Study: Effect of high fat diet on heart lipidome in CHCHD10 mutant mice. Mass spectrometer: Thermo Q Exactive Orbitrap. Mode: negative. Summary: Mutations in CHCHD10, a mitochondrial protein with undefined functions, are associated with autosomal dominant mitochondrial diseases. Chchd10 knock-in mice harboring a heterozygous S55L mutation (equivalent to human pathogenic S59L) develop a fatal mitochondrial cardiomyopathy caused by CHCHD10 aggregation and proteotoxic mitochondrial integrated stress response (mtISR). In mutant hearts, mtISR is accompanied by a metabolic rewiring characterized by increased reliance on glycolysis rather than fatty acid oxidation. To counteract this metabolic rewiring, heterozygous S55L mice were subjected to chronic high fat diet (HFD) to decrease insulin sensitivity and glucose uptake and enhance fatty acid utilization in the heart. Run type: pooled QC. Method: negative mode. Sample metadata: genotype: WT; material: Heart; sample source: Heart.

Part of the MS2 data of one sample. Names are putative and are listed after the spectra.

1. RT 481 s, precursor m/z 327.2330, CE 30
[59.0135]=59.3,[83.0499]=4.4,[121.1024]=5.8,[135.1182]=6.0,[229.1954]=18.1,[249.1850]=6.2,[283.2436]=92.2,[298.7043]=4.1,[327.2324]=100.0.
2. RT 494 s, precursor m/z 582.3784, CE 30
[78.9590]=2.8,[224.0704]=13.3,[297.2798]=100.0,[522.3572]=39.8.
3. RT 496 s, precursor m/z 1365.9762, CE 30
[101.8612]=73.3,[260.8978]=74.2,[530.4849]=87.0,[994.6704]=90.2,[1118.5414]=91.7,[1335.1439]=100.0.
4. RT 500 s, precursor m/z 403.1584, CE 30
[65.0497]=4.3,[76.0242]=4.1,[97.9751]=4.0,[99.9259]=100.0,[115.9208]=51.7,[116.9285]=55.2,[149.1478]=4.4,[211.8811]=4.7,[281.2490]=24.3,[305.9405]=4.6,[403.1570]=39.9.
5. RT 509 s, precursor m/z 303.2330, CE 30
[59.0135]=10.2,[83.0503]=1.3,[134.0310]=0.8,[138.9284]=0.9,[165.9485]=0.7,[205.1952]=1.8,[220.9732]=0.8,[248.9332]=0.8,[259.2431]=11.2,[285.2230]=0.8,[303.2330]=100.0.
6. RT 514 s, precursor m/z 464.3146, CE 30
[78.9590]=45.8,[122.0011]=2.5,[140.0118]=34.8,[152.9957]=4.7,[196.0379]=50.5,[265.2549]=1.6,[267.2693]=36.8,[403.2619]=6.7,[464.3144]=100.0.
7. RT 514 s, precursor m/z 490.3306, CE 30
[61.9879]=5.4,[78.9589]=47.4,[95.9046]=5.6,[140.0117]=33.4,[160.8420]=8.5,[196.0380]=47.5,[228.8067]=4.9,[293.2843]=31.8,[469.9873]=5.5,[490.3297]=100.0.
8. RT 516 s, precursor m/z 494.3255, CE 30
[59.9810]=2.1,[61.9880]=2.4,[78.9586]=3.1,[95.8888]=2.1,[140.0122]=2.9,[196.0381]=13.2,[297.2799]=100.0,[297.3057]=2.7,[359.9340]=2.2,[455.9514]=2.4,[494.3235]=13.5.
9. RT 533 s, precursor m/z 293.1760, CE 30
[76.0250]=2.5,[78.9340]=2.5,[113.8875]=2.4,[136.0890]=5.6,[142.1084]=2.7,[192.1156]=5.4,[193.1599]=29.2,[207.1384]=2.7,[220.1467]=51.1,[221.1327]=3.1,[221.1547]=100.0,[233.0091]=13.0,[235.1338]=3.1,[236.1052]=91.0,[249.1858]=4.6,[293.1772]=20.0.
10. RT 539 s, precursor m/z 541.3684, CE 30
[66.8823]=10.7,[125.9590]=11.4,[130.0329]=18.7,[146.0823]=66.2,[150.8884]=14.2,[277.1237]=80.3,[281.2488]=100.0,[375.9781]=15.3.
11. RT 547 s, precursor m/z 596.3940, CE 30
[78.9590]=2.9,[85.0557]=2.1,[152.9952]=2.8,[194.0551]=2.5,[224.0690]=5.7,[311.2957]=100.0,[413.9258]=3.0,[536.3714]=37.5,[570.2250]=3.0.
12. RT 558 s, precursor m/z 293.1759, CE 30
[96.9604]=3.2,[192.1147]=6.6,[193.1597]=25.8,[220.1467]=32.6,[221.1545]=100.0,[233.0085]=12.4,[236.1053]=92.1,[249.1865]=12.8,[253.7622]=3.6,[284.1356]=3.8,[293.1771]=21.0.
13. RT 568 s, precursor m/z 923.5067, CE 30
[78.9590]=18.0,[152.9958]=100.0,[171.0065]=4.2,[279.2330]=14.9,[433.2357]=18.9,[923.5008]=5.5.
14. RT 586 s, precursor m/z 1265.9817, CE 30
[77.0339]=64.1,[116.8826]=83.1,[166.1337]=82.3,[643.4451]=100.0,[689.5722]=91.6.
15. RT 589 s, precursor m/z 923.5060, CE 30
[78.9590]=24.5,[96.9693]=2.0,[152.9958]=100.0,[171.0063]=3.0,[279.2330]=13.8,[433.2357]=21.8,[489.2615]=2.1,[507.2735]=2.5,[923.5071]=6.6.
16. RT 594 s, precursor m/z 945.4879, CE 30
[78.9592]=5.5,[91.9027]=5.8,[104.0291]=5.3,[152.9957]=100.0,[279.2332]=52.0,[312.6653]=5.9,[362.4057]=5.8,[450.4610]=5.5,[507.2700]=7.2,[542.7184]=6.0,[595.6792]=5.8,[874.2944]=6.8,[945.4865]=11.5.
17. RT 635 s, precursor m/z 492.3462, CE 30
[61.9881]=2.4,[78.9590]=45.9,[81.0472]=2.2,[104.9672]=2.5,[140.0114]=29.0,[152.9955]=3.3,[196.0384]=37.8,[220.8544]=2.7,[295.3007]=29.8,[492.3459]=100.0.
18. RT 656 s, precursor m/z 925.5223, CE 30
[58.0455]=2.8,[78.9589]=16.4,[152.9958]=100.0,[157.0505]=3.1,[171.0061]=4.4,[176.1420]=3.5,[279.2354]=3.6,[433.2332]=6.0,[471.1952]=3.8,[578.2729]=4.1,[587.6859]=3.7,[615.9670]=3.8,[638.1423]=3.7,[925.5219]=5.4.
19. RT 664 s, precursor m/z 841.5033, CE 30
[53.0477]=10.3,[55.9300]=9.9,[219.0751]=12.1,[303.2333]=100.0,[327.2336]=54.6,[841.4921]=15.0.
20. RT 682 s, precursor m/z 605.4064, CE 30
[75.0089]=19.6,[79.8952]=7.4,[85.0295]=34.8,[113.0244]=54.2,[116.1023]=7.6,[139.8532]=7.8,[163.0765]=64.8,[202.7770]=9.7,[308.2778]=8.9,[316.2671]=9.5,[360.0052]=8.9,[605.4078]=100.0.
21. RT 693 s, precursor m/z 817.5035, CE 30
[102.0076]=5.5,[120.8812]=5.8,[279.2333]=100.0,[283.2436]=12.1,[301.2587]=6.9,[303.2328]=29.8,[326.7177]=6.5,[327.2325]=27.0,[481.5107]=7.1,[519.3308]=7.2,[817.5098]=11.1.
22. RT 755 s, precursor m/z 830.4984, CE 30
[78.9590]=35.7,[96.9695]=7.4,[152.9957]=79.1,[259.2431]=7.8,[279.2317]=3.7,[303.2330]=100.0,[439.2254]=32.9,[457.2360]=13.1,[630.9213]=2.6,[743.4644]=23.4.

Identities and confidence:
1 (327.2330): Lipid FA 22:6 (C22H32O2, [M-H]-), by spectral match. Belongs to fatty acid.
Fragment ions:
- 327.2324 precursor
- 283.2436 C21H31- loss of CO2
- 229.1954 C17H25- loss of C5H6O2
- 135.1182 C10H15-
- 121.1024 C9H13-
- 83.0499 C5H7O-
- 59.0135 C2H3O2-
2 (582.3784): lysophosphatidylcholine; LPC 19:0; C27H56NO7P; [M+HCOO]-. Branching and the place of the chain on the backbone are not determined.
Fragment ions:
- 522.3572 C26H53NO7P- loss of C2H4O2
- 297.2798 C19H37O2-
3 (1365.9762): No annotation.
4 (403.1584): Unknown.
5 (303.2330): C20H31O2-; most likely C20H32O2 as [M-H]-. No structure assigned. Class: Fatty Acyls.
Fragment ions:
- 303.2330 precursor
- 285.2230 C20H29O- loss of H2O
- 259.2431 C19H31- loss of CO2
- 205.1952 C15H25- loss of C5H6O2
- 83.0503 C5H7O-
- 59.0135 C2H3O2-
6 (464.3146): The ion is C23H47NO6P-. Class: Glycerophospholipids.
Fragment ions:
- 464.3144 precursor
- 403.2619 C21H40O5P- loss of C2H7NO
- 267.2693 C18H35O-
- 196.0379 C5H11NO5P-
- 152.9957 C3H6O5P-
- 140.0118 C2H7NO4P-
- 122.0011 C2H5NO3P-
- 78.9590 O3P-
7 (490.3306): The ion is C25H49NO6P-. Class: Glycerophospholipids. Confidence 0.99.
Fragment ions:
- 490.3297 precursor
- 293.2843 C20H37O-
- 196.0380 C5H11NO5P-
- 140.0117 C2H7NO4P-
- 78.9589 O3P-
8 (494.3255): Level 3: LPE 19:0 | C24H50NO7P | [M-H]-. The spectrum gives chain length, not branching or attachment site.
Fragment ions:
- 494.3235 precursor
- 297.2799 C19H37O2-
- 196.0381 C5H11NO5P-
9 (293.1760): The ion is C17H25O4-. Class: Prenol lipids. Confidence 1.00.
Fragment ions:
- 293.1772 precursor
- 249.1858 C16H25O2- loss of CO2
- 236.1052 C13H16O4-•
- 221.1547 C14H21O2- loss of C3H4O2
- 220.1467 C14H20O2-•
- 193.1599 C13H21O-
10 (541.3684): C29H53N2O5S-; most likely C29H54N2O5S as [M-H]-. No structure assigned.
Fragment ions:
- 281.2488 C18H33O2-
- 277.1237 C19H17O2-
- 146.0823 C6H12NO3-
- 130.0329 C5H8NOS-
11 (596.3940): [M+HCOO]- of LPC 20:0, C28H58NO7P (rule-based lipid annotation).
Fragment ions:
- 536.3714 C27H55NO7P- loss of C2H4O2
- 311.2957 C20H39O2-
- 224.0690 C7H15NO5P-
12 (293.1759): The ion is C17H25O4-. Class: Prenol lipids.
Fragment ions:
- 293.1771 precursor
- 249.1865 C16H25O2- loss of CO2
- 236.1053 C13H16O4-•
- 221.1545 C14H21O2- loss of C3H4O2
- 220.1467 C14H20O2-•
- 193.1597 C13H21O-
13 (923.5067): C45H82O15P2, [M-H]-: *OCC(O)COP(=O)(O)OCC(O)COP(=O)(O)OCC(O)CO* with * = 2 chains, 36:4 in total or an isomer (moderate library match).
Fragment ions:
- 923.5008 precursor
- 433.2357 C21H38O7P-
- 279.2330 C18H31O2-
- 171.0065 C3H8O6P-
- 152.9958 C3H6O5P-
- 78.9590 O3P-
14 (1265.9817): No confident match or formula.
15 (923.5060): Tentative: *OCC(O)COP(=O)(O)OCC(O)COP(=O)(O)OCC(O)CO* with * = 2 chains, 36:4 in total (C45H82O15P2, [M-H]-). Sum composition; the individual chains are not resolved.
Fragment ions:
- 923.5071 precursor
- 489.2615 C24H42O8P-
- 433.2357 C21H38O7P-
- 279.2330 C18H31O2-
- 171.0063 C3H8O6P-
- 152.9958 C3H6O5P-
- 78.9590 O3P-
16 (945.4879): DLCL 36:4, CCCCCC=CC=CCCCCCCCCC(=O)OCC(O)COP(=O)(O)OCC(O)COP(=O)(O)OCC(O)COC(=O)CCCCCCCCC=CC=CCCCCC or a close isomer (C45H82O15P2, [M+Na-2H]-). Class: Glycerophospholipids. Another ion of the same compound would help confirm this. Confidence 0.92.
Fragment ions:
- 945.4865 precursor
- 279.2332 C18H31O2-
- 78.9592 O3P-
17 (492.3462): The ion is C25H51NO6P-. Class: Glycerophospholipids.
Fragment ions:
- 492.3459 precursor
- 295.3007 C20H39O-
- 196.0384 C5H11NO5P-
- 152.9955 C3H6O5P-
- 140.0114 C2H7NO4P-
- 78.9590 O3P-
18 (925.5223): C45H83O15P2-; most likely C45H84O15P2 as [M-H]-. No structure assigned. Class: Glycerophospholipids. Confidence 0.91.
Ranked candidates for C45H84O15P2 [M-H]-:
- CCCCCC=CCC=CCCCCCCCC(=O)OCC(O)COP(=O)(O)OCC(O)COP(=O)(O)OCC(O)COC(=O)CCCCCCCCCC=CCCCCCC: 0.30
- CCCCCC=CCC=CCCCCCCCCCC(=O)OCC(O)COP(=O)(O)OCC(O)COP(=O)(O)OCC(O)COC(=O)CCCCCCCC=CCCCCCC: 0.05
- not listed: 0.65
Fragment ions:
- 925.5219 precursor
- 171.0061 C3H8O6P-
- 152.9958 C3H6O5P-
- 78.9589 O3P-
19 (841.5033): Ion formula probably C48H74O10P-.
Fragment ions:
- 327.2336 C22H31O2-
- 303.2333 C20H31O2-
20 (605.4064): C35H57O8-; most likely C35H58O8 as [M-H]-. No structure assigned. Confidence 0.93.
Ranked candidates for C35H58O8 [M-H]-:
- Cc1c(C)c2c(c(C)c1OC1OC(C(=O)O)C(O)C(O)C1O)CCC(C)(CCCC(C)CCCC(C)CCCC(C)C)O2 (in silico): 0.18
- not listed: 0.82
Fragment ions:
- 605.4078 precursor
- 163.0765 C10H11O2-
- 113.0244 C5H5O3-
- 85.0295 C4H5O2-
- 75.0089 C2H3O3-
21 (817.5035): C46H74O10P-; most likely C46H75O10P as [M-H]-. No structure assigned. Class: Glycerophospholipids. Confidence 0.98.
Fragment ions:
- 817.5098 precursor
- 519.3308 C23H52O10P-
- 327.2325 C22H31O2-
- 303.2328 C20H31O2-
- 283.2436 C21H31-
- 279.2333 C18H31O2-
22 (830.4984): PS 20:4_20:4, C46H74NO10P, [M-H]-; phosphatidylserine by its class-specific fragments. Chain lengths come from the fragments; sn-positions and double-bond positions are open.
Fragment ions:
- 743.4644 C43H68O8P- loss of C3H5NO2
- 457.2360 C23H38O7P-
- 439.2254 C23H36O6P-
- 303.2330 C20H31O2-
- 259.2431 C19H31-
- 152.9957 C3H6O5P-
- 96.9695 H2O4P-
- 78.9590 O3P-
